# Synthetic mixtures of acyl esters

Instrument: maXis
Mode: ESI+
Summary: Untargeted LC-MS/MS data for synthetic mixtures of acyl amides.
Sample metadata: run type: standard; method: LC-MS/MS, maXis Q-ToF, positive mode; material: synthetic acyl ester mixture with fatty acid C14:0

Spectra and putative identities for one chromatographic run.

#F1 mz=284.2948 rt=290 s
158.157   1
242.248   12 C15H32NO+
243.251   2
256.264   2 C16H34NO+
257.272   1
282.282   2
284.295   100 C18H38NO+ (precursor)
Call: C18H38NO+; most likely C18H37NO as [M+H]+. No structure assigned.

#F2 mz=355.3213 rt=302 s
147.117   100 C11H15+
148.120   19
149.132   45 C11H17+
151.111   42 C10H15O+
161.132   78 C12H17+
163.147   32
165.128   31 C11H17O+
175.147   51 C13H19+
179.143   21 C12H19O+
189.163   30 C14H21+
245.226   94
263.237   53
264.241   17
298.347   21
Call: C22H43O3+; most likely C22H42O3 as [M+H]+. No structure assigned.

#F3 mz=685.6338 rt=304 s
149.132   8 C11H17+
153.127   9 C10H17O+
157.122   8 C9H17O2+
167.142   11 C11H19O+
171.137   8 C10H19O2+
181.159   8 C12H21O+
185.153   8 C11H21O2+
247.242   32 C18H31+
265.253   76 C18H33O+
266.256   14
283.263   100 C18H35O2+
284.267   19
325.310   39 C21H41O2+
326.313   10
Call: The ion is C42H85O6+. Class: Fatty Acyls.

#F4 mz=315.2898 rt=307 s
149.132   100 C11H17+
150.134   12
153.127   36 C10H17O+
163.148   77 C12H19+
164.151   11
167.142   19
177.163   20
181.159   18
195.173   9
219.210   77 C16H27+
220.215   17
237.221   43 C16H29O+
238.229   8
313.333   7
Call: C19H39O3+; most likely C19H38O3 as [M+H]+. No structure assigned.

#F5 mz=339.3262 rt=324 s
149.133   100 C11H17+
150.135   16
153.127   32 C10H17O+
163.148   48 C12H19+
167.141   21
170.155   20
177.164   39 C13H21+
181.158   17 C12H21O+
184.170   13
191.180   21
205.195   16
209.189   12 C14H25O+
247.243   59
265.254   27
Call: C22H43O2+; most likely C22H42O2 as [M+H]+. No structure assigned.

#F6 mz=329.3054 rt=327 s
149.132   80 C11H17+
150.136   11
151.149   10
153.128   39 C10H17O+
163.148   56 C12H19+
164.151   8
167.144   17 C11H19O+
177.164   36 C13H21+
181.158   14
191.179   19
195.172   10
233.227   100 C17H29+
234.232   15
251.237   27 C17H31O+
Call: C20H41O3+; most likely C20H40O3 as [M+H]+. No structure assigned. Class: Fatty Acyls.

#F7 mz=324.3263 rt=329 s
156.138   9 C9H18NO+
256.263   100 C16H34NO+
257.265   9
324.326   90 C21H42NO+ (precursor)
Call: The ion is C21H42NO+.
Structure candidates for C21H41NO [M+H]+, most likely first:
- N-cyclopentylhexadecanamide, CCCCCCCCCCCCCCCC(=O)NC1CCCC1, p=0.43
- none of these, p=0.57

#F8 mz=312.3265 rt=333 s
228.232   11 C14H30NO+
270.279   100 C17H36NO+
271.283   17
312.327   39 C20H42NO+ (precursor)
Call: C20H42NO+; most likely C20H41NO as [M+H]+. No structure assigned.
Structure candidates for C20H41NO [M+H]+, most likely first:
- N-propylheptadecanamide, CCCCCCCCCCCCCCCCC(=O)NCCC, p=0.06
- N-propan-2-ylheptadecanamide, CCCCCCCCCCCCCCCCC(=O)NC(C)C, p=0.04
- none of these, p=0.90

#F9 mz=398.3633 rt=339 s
153.127   70 C10H17O+
154.130   10
170.154   100 C10H20NO+
171.157   14
188.164   12 C10H22NO2+
211.205   3
Call: The ion is C24H48NO3+.
Structure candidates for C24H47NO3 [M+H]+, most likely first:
- CCCCCCCCCCCCCC(=O)OC(CCCCCCC)CC(N)=O (in silico), p=0.06
- none of these, p=0.94

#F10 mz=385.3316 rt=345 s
157.122   100 C9H17O2+
158.128   13
163.147   5
183.064   10
193.193   7
211.205   35 C14H27O+
212.210   12
229.216   97 C14H29O2+
230.217   11
247.227   13 C14H31O3+
255.120   5
382.440   5
383.221   5
383.447   4
Call: Level 2: 3-hydroxy nonanoic acid-C14:0 | C23H44O4 | [M+H]+ | C(CCCCCC)CCCCCCC(=O)OC(CCCCCC)CC(=O)O Chain isomers are possible.

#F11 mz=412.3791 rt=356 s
149.132   52 C11H17+
150.136   6
167.143   47 C11H19O+
168.147   6
170.153   5
184.169   100 C11H22NO+
185.172   13
202.180   12 C11H24NO2+
Call: C25H50NO3+; most likely C25H49NO3 as [M+H]+. No structure assigned.
Structure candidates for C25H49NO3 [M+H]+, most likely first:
- CCCCCCCCCCCCCC(=O)NCCCCCCCCCCC(=O)O (in silico), p=0.10
- CCCCCCCCCCCCCC(=O)OC(CCCCCCCC)CC(N)=O (in silico), p=0.09
- none of these, p=0.81

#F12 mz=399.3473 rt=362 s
153.127   100 C10H17O+
154.130   11
171.138   22 C10H19O2+
211.207   15
229.216   31 C14H29O2+
230.220   7
245.152   2
247.227   6 C14H31O3+
299.064   4
Call: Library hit: 3-hydroxy decanoic acid-C14:0; C24H46O4; [M+H]+; CCCCCCCCCCCCCC(=O)OC(CCCCCCC)CC(=O)O. Chain, branch and double-bond positions are not determined.

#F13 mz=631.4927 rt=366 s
159.118   4
161.132   2 C12H17+
199.146   2
213.166   3
227.142   2 C16H19O+
245.154   10 C16H21O2+
319.241   2 C24H31+
337.254   8
355.263   100 C24H35O2+
356.267   21
373.274   13 C24H37O3+
384.325   3
629.455   2
Call: Lipid *OC1CCC2(C)C(C1)CC(O)C1C2CC(O)C2(C)C(C(C)CCC(=O)O)CCC12 with * = one 15:1 acyl chain (C39H66O6, [M+H]+), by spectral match. The chain is known only by its carbons and double bonds.

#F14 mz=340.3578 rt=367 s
210.222   1
228.232   9 C14H30NO+
229.236   2
284.295   23 C18H38NO+
285.299   5
338.343   1
340.358   100 C22H46NO+ (precursor)
Call: C22H46NO+; most likely C22H45NO as [M+H]+. No structure assigned.
Structure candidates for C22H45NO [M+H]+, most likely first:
- N,N-dibutyltetradecanamide, CCCCCCCCCCCCCC(=O)N(CCCC)CCCC, p=0.30
- none of these, p=0.70

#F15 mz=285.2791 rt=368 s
145.122   5 C8H17O2+
149.135   8
153.128   5
159.137   7
173.153   6 C10H21O2+
191.180   11
209.191   4
229.216   100 C14H29O2+
230.221   13
243.232   6 C15H31O2+
247.228   21
283.030   3
Call: C18H37O2+; most likely C18H36O2 as [M+H]+. No structure assigned. Class: Fatty Acyls.
Structure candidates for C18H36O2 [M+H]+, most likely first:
- 2-methylpropyl tetradecanoate, CCCCCCCCCCCCCC(=O)OCC(C)C, p=0.29
- Butyl myristate, CCCCCCCCCCCCCC(=O)OCCCC, p=0.14
- nonyl nonanoate, CCCCCCCCCOC(=O)CCCCCCCC, p=0.03
- none of these, p=0.54

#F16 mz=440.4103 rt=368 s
156.138   4
212.201   100 C13H26NO+
213.204   16
230.212   16 C13H28NO2+
Call: The ion is C27H54NO3+.

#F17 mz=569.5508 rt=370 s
197.076   3
209.079   4
211.208   3
221.117   2
229.216   100 C14H29O2+
230.219   17
237.109   4
247.227   27 C14H31O3+
248.228   5
285.278   3
295.155   2
566.411   10
567.259   3
567.419   5
Call: The ion is C36H73O4+.

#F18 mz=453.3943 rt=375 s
147.117   40 C11H15+
149.133   62 C11H17+
161.133   34 C12H17+
163.148   67 C12H19+
177.163   67 C13H21+
181.159   23 C12H21O+
195.174   65 C13H23O+
205.196   45
219.213   21
223.206   38 C15H27O+
381.351   18 C28H45+
399.364   40
417.373   100 C28H49O2+
418.378   28
Call: C28H53O4+; most likely C28H52O4 as [M+H]+. No structure assigned.
Structure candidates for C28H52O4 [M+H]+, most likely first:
- C=CCCCCCCCCCC(=O)OC(CCCCCCCCCCCCC)CC(=O)O (in silico), p=0.06
- C=CCCCCCCCCCC(=O)OC(CCCCCCCCCCCCCC)C(=O)O (in silico), p=0.04
- none of these, p=0.90

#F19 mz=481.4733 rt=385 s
183.175   3
240.232   100 C15H30NO+
241.235   18
253.264   8 C16H33N2+
254.248   12 C16H32NO+
255.251   3
268.263   13 C17H34NO+
271.275   43 C16H35N2O+
272.278   9
281.296   4
282.279   48 C18H36NO+
283.283   9
299.306   9 C18H39N2O+
481.473   4 C30H61N2O2+ (precursor)
Call: C30H61N2O2+; most likely C30H60N2O2 as [M+H]+. No structure assigned.

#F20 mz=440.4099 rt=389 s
153.164   5 C11H21+
156.138   4
170.189   4
177.164   31 C13H21+
178.165   3
195.174   32 C13H23O+
196.178   4
198.186   5 C12H24NO+
211.207   2
212.201   100 C13H26NO+
213.204   18
230.212   11 C13H28NO2+
Call: The ion is C27H54NO3+.

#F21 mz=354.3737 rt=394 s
266.289   2
294.316   3
312.326   100 C20H42NO+
313.329   24
352.359   7
354.374   78 C23H48NO+ (precursor)
Call: C23H48NO+; most likely C23H47NO as [M+H]+. No structure assigned.
Structure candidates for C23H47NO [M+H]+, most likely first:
- N,N-dimethylhenicosanamide, CCCCCCCCCCCCCCCCCCCCC(=O)N(C)C, p=0.12
- N-propan-2-ylicosanamide, CCCCCCCCCCCCCCCCCCCC(=O)NC(C)C, p=0.04
- none of these, p=0.84

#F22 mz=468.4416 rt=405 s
149.132   39 C11H17+
153.127   26 C10H17O+
163.148   14 C12H19+
167.143   17 C11H19O+
205.195   86 C15H25+
206.199   15
211.206   42 C14H27O+
223.206   87 C15H27O+
224.209   12
229.217   15 C14H29O2+
240.233   100 C15H30NO+
241.218   25
258.243   58
259.245   13
Call: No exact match. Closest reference: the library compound, CCCCCCCCCCCCCC(=O)OCCCCCCCCCCCCCCC(=O)O ([M+H]+ 469.4251), shifted by -0.9840 (+HN -O). Likely C29H57NO3, observed as [M+H]+. The link is tentative.

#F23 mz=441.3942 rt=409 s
149.043   51
149.132   40 C11H17+
150.139   20
153.127   81 C10H17O+
167.145   29
171.139   27 C10H19O2+
177.163   100 C13H21+
195.175   56 C13H23O+
213.189   27
229.216   21 C14H29O2+
232.058   20
251.127   20
341.021   21
359.029   66
Call: [M+H]+, C27H52O4, CCCCCCCCCCCCCC(=O)OC(CCCCCCCCCC)CC(=O)O, 3-hydroxy tridecanoic acid-C14:0 [level 2] Branching and double-bond position are not determined by this spectrum.

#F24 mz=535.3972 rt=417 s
193.120   1
293.171   1 C15H26NaO4+
307.188   33 C16H28NaO4+
308.192   4
309.197   1
365.267   15 C20H38NaO4+
366.269   3
379.284   1
493.351   1
532.389   1
533.412   1
535.397   100 C30H56NaO6+ (precursor)
Call: C30H56NaO6+; most likely C30H56O6 as [M+Na]+. No structure assigned.

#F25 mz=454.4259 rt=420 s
149.132   3
151.148   3
170.154   2
191.179   10 C14H23+
193.195   6 C14H25+
209.190   6 C14H25O+
211.206   69 C14H27O+
212.210   10
226.217   16 C14H28NO+
227.221   3
244.227   100 C14H30NO2+
245.230   18
246.232   3
Call: The ion is C28H56NO3+.

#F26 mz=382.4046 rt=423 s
270.280   4 C17H36NO+
271.284   1
326.342   16 C21H44NO+
327.345   4
382.405   100 C25H52NO+ (precursor)
Call: C25H52NO+; most likely C25H51NO as [M+H]+. No structure assigned.

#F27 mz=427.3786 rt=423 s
147.117   4
149.132   100 C11H17+
150.138   11
153.055   4
153.127   9 C10H17O+
165.050   5
167.144   62 C11H19O+
168.148   7
199.170   46 C12H23O2+
200.170   6
229.216   4 C14H29O2+
237.107   4
255.117   5
Call: C26H51O4+; most likely C26H50O4 as [M+H]+. No structure assigned. Class: Fatty Acyls.
Structure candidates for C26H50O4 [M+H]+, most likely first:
- 3-tetradecanoyloxydodecanoic acid, CCCCCCCCCCCCCC(=O)OC(CCCCCCCCC)CC(=O)O, p=0.19
- 3-pentadecanoyloxyundecanoic acid, CCCCCCCCCCCCCCC(=O)OC(CCCCCCCC)CC(=O)O, p=0.09
- CCCCCCCCCCCCC(CC(=O)O)OC(=O)CCCCCCCCCC (in silico), p=0.05
- none of these, p=0.67

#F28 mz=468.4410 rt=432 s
212.201   4 C13H26NO+
226.216   8 C14H28NO+
240.232   100 C15H30NO+
241.236   18
258.242   11 C15H32NO2+
259.247   2
Call: C29H58NO3+; most likely C29H57NO3 as [M+H]+. No structure assigned.

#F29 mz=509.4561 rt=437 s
147.116   64 C11H15+
149.132   49 C11H17+
151.111   30 C10H15O+
161.132   50 C12H17+
163.147   31 C12H19+
165.127   35 C11H17O+
167.143   19 C11H19O+
175.148   42 C13H19+
179.142   32 C12H19O+
189.163   26 C14H21+
245.226   100 C18H29+
246.230   25
263.238   90 C18H31O+
264.241   18
Call: The ion is C32H61O4+.

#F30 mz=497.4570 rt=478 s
149.133   14 C11H17+
153.128   18 C10H17O+
163.146   9
167.143   13 C11H19O+
191.180   99 C14H23+
192.181   17
209.080   8
209.190   100 C14H25O+
210.196   9
227.202   40
228.204   9
229.213   17
247.227   8 C14H31O3+
494.563   7
Call: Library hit: C(CCCCCCCCCCCCC)C(CC(=O)O)OC(=O)CCCCCCCCCCCCC; C31H60O4; [M+H]+. Chain isomers are possible.

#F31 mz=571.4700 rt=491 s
181.083   3 C8H14NaO3+
211.095   3 C9H16NaO4+
235.135   3
267.121   2
330.280   4
345.276   16 C21H38NaO2+
346.281   4
497.279   2
529.419   4
571.472   100 C35H64NaO4+ (precursor)
Call: C35H64NaO4+; most likely C35H64O4 as [M+Na]+. No structure assigned. This ion alone may not settle the call.

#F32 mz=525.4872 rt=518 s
149.132   15 C11H17+
163.147   11
167.144   11
181.158   13 C12H21O+
211.206   100 C14H27O+
212.214   13
219.209   35
223.205   11 C15H27O+
225.222   14 C15H29O+
229.217   29 C14H29O2+
237.222   34 C16H29O+
238.225   12
247.238   20
255.233   24
Call: The ion is C33H65O4+. Class: Fatty Acyls.

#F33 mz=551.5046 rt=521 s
147.117   32 C11H15+
149.132   30 C11H17+
151.112   16 C10H15O+
161.133   29 C12H17+
163.148   24 C12H19+
165.127   20 C11H17O+
175.149   30 C13H19+
179.144   24 C12H19O+
179.179   16 C13H23+
189.164   21 C14H21+
193.159   22 C13H21O+
245.227   100 C18H29+
246.231   17
263.238   98
Call: The ion is C35H67O4+.
